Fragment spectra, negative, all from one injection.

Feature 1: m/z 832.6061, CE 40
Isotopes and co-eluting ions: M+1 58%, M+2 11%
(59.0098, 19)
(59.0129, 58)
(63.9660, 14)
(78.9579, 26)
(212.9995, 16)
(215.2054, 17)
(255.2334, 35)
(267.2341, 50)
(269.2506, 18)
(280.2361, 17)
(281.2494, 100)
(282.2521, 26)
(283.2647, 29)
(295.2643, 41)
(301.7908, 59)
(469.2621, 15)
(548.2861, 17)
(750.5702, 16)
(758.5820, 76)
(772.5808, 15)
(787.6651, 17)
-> Head-group and chain ions give phosphatidylcholine: PC 18:0_18:1, C44H86NO8P, [M+HCOO]-. Chain lengths come from the fragments; sn-positions and double-bond positions are open. Elutes at 6.3 min.
Assigned peaks: 59.0129 C2H3O2- | 255.2334 C16H31O2- | 283.2647 C18H35O2- | 295.2643 C19H35O2-

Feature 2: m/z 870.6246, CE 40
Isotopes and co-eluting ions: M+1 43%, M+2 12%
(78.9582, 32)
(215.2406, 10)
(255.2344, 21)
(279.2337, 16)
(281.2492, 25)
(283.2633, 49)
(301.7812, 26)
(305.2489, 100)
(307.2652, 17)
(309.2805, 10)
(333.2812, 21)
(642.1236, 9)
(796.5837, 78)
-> phosphatidylcholine; PC 38:3; C46H86NO8P; [M+CH3COO]-. Only the total of carbons and double bonds is known. Elutes at 6.3 min.
Assigned peaks: 78.9582 O3P- | 281.2492 C18H33O2- | 283.2633 C18H35O2- | 305.2489 C20H33O2- | 796.5837 C45H83NO8P- (C3H6O2 lost)

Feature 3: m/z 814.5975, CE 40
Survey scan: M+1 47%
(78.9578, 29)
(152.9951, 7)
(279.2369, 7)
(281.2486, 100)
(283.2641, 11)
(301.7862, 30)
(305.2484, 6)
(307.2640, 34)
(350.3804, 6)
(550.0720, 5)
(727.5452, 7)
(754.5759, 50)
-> Likely formula C44H84NO7P ([M+HCOO]-, ion C45H85NO9P-). Likely class: Glycerophospholipids. Confidence 0.94. Elutes at 6.3 min.
Assigned peaks: 152.9951 C3H6O5P- | 281.2486 C18H33O2- | 283.2641 C18H35O2- | 305.2484 C20H33O2- | 307.2640 C20H35O2- | 754.5759 C43H81NO7P- (C2H4O2 lost)

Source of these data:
Organism: Homo sapiens; Rickettsia parkeri
Mass spectrometer: Thermo Q Exactive HF hybrid Orbitrap
Material: A549 cells
Strain: A549
Treatment: Rickettsia parkeri infection
Time: 4 days
Data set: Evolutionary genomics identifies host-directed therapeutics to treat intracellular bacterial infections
